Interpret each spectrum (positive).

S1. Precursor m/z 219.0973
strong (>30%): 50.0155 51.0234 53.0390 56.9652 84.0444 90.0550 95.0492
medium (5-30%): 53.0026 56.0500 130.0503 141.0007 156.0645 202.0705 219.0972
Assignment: C8H15N2O5+; most likely C8H14N2O5 as [M+H]+. No structure assigned. Confidence 0.94. Eluted at 1.6 min.
Assigned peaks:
m/z 219.0972 precursor
m/z 202.0705 C8H12NO5+ loss of NH3
m/z 130.0503 C5H8NO3+ loss of C3H7NO2
m/z 95.0492 C6H7O+ loss of C2H8N2O4
m/z 90.0550 C3H8NO2+ loss of C5H7NO3
m/z 84.0444 C4H6NO+ loss of C4H9NO4
m/z 56.0500 C3H6N+ loss of C5H9NO5
m/z 53.0390 C4H5+ loss of C4H10N2O5
m/z 53.0026 C3HO+ loss of C5H14N2O4
m/z 51.0234 C4H3+ loss of C4H12N2O5
m/z 50.0155 C4H2+•
Chance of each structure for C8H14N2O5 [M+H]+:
0.29 CC(NC(=O)CCC(N)C(=O)O)C(=O)O
0.71 not listed

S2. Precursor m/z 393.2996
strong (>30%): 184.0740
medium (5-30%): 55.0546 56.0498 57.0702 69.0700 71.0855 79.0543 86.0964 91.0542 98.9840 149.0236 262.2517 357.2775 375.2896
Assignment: Formula only (level 4): ion C24H41O4+; adduct uncertain. Eluted at 14.7 min.
Assigned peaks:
m/z 375.2896 C24H39O3+ loss of H2O
m/z 357.2775 C24H37O2+ loss of 2 H2O
m/z 184.0740 C9H12O4+•
m/z 149.0236 C8H5O3+
m/z 91.0542 C7H7+
m/z 79.0543 C6H7+
m/z 71.0855 C5H11+
m/z 69.0700 C5H9+
m/z 57.0702 C4H9+
m/z 55.0546 C4H7+

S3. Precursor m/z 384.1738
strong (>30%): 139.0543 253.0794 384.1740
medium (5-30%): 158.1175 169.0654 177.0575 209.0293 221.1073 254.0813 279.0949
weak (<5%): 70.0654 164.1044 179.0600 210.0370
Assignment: Tentative: Quetiapine (C21H25N3O2S, [M+H]+), OCCOCCN1CCN(C2=Nc3ccccc3Sc3ccccc32)CC1, or a close isomer. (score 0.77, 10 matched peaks). Eluted at 7.7 min.
Assigned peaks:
m/z 384.1740 precursor
m/z 279.0949 C17H15N2S+ loss of C4H11NO2
m/z 253.0794 C15H13N2S+ loss of C6H13NO2
m/z 221.1073 C15H13N2+ loss of C6H13NO2S
m/z 210.0370 C13H8NS+ loss of C8H18N2O2
m/z 209.0293 C13H7NS+•
m/z 158.1175 C8H16NO2+
m/z 70.0654 C4H8N+

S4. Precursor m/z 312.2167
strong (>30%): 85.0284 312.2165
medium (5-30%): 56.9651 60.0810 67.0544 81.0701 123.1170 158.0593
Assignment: Ion formula C17H30NO4+; adduct and structure open. Confidence 1.00. Eluted at 7.9 min.
Assigned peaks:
m/z 312.2165 precursor
m/z 158.0593 C10H8NO+ loss of C7H22O3
m/z 123.1170 C9H15+ loss of C8H15NO4
m/z 85.0284 C4H5O2+
m/z 81.0701 C6H9+
m/z 67.0544 C5H7+
m/z 60.0810 C3H10N+

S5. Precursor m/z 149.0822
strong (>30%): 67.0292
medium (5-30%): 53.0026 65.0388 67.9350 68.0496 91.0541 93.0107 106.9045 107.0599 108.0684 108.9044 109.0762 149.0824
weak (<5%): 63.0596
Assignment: C7H9N4+; most likely C7H8N4 as [M+H]+. No structure assigned. Confidence 0.90. Eluted at 15.3 min.
Assigned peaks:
m/z 149.0824 precursor
m/z 109.0762 C6H9N2+ loss of CN2
m/z 108.0684 C6H8N2+•
m/z 107.0599 C6H7N2+ loss of CH2N2
m/z 68.0496 C4H6N+ loss of C3H3N3
m/z 67.0292 C3H3N2+ loss of C4H6N2
m/z 65.0388 C5H5+ loss of C2H4N4
Chance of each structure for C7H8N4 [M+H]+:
0.39 (2,6-dimethylpyrimidin-4-yl)cyanamide, Cc1cc(NC#N)nc(C)n1
0.28 (4,6-Dimethylpyrimidin-2-yl)cyanamide, Cc1cc(C)nc(NC#N)n1
0.06 5,7-dimethyl-[1,2,4]triazolo[1,5-a]pyrimidine, Cc1cc(C)n2ncnc2n1
0.27 not listed

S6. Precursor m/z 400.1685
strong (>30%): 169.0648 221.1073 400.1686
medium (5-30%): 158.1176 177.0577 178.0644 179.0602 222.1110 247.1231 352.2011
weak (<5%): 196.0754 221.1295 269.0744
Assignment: Level 3: C21H25N3O3S | [M+H]+ | Quetiapine Sulfoxide or isomer | O=S1c2ccccc2N=C(N2CCN(CCOCCO)CC2)c2ccccc21. Eluted at 6.6 min.
Assigned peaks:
m/z 400.1686 precursor
m/z 352.2011 C21H26N3O2+ loss of OS
m/z 269.0744 C15H13N2OS+ loss of C6H13NO2
m/z 247.1231 C17H15N2+ loss of C4H11NO3S
m/z 221.1073 C15H13N2+ loss of C6H13NO3S
m/z 177.0577 C7H13O3S+
m/z 158.1176 C8H16NO2+

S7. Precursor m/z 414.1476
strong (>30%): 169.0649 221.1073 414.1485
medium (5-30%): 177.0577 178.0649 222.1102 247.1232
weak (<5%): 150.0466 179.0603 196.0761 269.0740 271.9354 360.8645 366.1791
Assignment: C21H24N3O4S+; most likely C21H23N3O4S as [M+H]+. No structure assigned. Class: Benzothiazepines. Confidence 0.93. Eluted at 6.8 min.
Assigned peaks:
m/z 414.1485 precursor
m/z 247.1232 C17H15N2+ loss of C4H9NO4S
m/z 221.1073 C15H13N2+ loss of C6H11NO4S
m/z 179.0603 C12H7N2+
m/z 177.0577 C7H13O3S+
Chance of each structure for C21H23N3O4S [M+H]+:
0.17 O=C(O)COCCN1CCN(C2=Nc3ccccc3S(=O)c3ccccc32)CC1 (in silico)
0.83 not listed

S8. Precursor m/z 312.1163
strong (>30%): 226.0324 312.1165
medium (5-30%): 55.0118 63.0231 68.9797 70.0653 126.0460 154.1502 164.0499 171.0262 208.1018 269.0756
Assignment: Ion formula C17H18N3OS+; adduct and structure open. Confidence 1.00. Eluted at 4.8 min.
Assigned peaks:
m/z 312.1165 precursor
m/z 269.0756 C15H13N2OS+ loss of C2H5N
m/z 226.0324 C13H8NOS+ loss of C4H10N2
m/z 171.0262 C11H7S+ loss of C6H11N3O
m/z 126.0460 C10H6+•
m/z 70.0653 C4H8N+
m/z 68.9797 C3HS+
m/z 63.0231 C5H3+

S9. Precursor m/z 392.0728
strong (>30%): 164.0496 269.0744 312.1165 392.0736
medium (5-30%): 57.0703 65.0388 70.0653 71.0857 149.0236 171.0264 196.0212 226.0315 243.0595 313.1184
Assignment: C17H18N3O4S2+; most likely C17H17N3O4S2 as [M+H]+. No structure assigned. Confidence 0.92. Eluted at 4.9 min.
Assigned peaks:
m/z 392.0736 precursor
m/z 312.1165 C17H18N3OS+ loss of SO3
m/z 269.0744 C15H13N2OS+ loss of C2H5NO3S
m/z 243.0595 C13H11N2OS+ loss of C4H7NO3S
m/z 149.0236 C8H5O3+
m/z 71.0857 C5H11+
m/z 70.0653 C4H8N+
m/z 65.0388 C5H5+
m/z 57.0703 C4H9+
Chance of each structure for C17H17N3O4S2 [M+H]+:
0.19 O=S(=O)(O)Oc1ccc2c(c1)Sc1ccccc1C(N1CCNCC1)=N2 (in silico)
0.81 not listed

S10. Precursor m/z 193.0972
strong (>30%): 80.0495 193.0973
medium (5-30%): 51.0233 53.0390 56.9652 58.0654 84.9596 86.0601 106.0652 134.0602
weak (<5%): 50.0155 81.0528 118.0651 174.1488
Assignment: Tentative: 3-Hydroxycotinine (C10H12N2O2, [M+H]+), CN1C(=O)C(O)CC1c1cccnc1, or a close isomer. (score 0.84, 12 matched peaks). Eluted at 1.7 min.
Assigned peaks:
m/z 193.0973 precursor
m/z 134.0602 C8H8NO+ loss of C2H5NO
m/z 118.0651 C8H8N+ loss of C2H5NO2
m/z 106.0652 C7H8N+ loss of C3H5NO2
m/z 86.0601 C4H8NO+ loss of C6H5NO
m/z 80.0495 C5H6N+ loss of C5H7NO2
m/z 58.0654 C3H8N+ loss of C7H5NO2

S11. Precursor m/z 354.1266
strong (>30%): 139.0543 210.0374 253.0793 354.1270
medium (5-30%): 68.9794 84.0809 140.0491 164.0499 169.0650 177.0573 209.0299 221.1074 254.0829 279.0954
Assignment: C19H20N3O2S+; most likely C19H19N3O2S as [M+H]+. No structure assigned. Class: Benzothiazepines. Confidence 0.98. Eluted at 7.3 min.
Assigned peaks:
m/z 354.1270 precursor
m/z 279.0954 C17H15N2S+ loss of C2H5NO2
m/z 253.0793 C15H13N2S+ loss of C4H7NO2
m/z 221.1074 C15H13N2+ loss of C4H7NO2S
m/z 210.0374 C13H8NS+ loss of C6H12N2O2
m/z 209.0299 C13H7NS+•
m/z 169.0650 C12H9O+ loss of C7H11N3OS
m/z 84.0809 C5H10N+
m/z 68.9794 C3HS+
Chance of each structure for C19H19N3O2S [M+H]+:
0.19 O=C(O)CN1CCN(C2=Nc3ccccc3Sc3ccccc32)CC1 (in silico)
0.81 not listed

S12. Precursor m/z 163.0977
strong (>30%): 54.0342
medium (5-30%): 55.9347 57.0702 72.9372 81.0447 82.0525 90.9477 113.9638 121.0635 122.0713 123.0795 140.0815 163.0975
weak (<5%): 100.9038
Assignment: Ion formula C8H11N4+; adduct and structure open. Confidence 0.92. Eluted at 15.4 min.
Assigned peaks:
m/z 163.0975 precursor
m/z 122.0713 C6H8N3+ loss of C2H3N
m/z 81.0447 C4H5N2+ loss of C4H6N2
m/z 57.0702 C4H9+ loss of C4H2N4
m/z 54.0342 C3H4N+ loss of C5H7N3

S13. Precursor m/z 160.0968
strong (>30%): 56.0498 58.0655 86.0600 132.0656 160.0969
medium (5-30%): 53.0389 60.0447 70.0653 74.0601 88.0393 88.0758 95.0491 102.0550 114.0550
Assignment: Ion formula C7H14NO3+; adduct and structure open. Confidence 0.99. Eluted at 1.3 min.
Assigned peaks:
m/z 160.0969 precursor
m/z 132.0656 C5H10NO3+ loss of C2H4
m/z 114.0550 C5H8NO2+ loss of C2H6O
m/z 102.0550 C4H8NO2+ loss of C3H6O
m/z 95.0491 C6H7O+ loss of CH7NO2
m/z 88.0758 C4H10NO+ loss of C3H4O2
m/z 88.0393 C3H6NO2+ loss of C4H8O
m/z 86.0600 C4H8NO+ loss of C3H6O2
m/z 74.0601 C3H8NO+ loss of C4H6O2
m/z 70.0653 C4H8N+ loss of C3H6O3
m/z 60.0447 C2H6NO+ loss of C5H8O2
m/z 58.0655 C3H8N+ loss of C4H6O3
m/z 56.0498 C3H6N+ loss of C4H8O3
m/z 53.0389 C4H5+ loss of C3H9NO3

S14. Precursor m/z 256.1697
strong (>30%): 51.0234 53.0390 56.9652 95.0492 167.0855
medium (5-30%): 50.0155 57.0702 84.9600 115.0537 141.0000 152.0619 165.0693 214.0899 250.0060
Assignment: Ion formula C17H22NO+; adduct and structure open. Class: Benzene and substituted derivatives. Confidence 1.00. Eluted at 8.2 min.
Assigned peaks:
m/z 167.0855 C13H11+ loss of C4H11NO
m/z 115.0537 C9H7+ loss of C8H15NO
m/z 95.0492 C6H7O+ loss of C11H15N
m/z 57.0702 C4H9+ loss of C13H13NO
m/z 53.0390 C4H5+
m/z 51.0234 C4H3+
m/z 50.0155 C4H2+•

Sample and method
Organism: Homo sapiens
MS platform: Q Exactive
This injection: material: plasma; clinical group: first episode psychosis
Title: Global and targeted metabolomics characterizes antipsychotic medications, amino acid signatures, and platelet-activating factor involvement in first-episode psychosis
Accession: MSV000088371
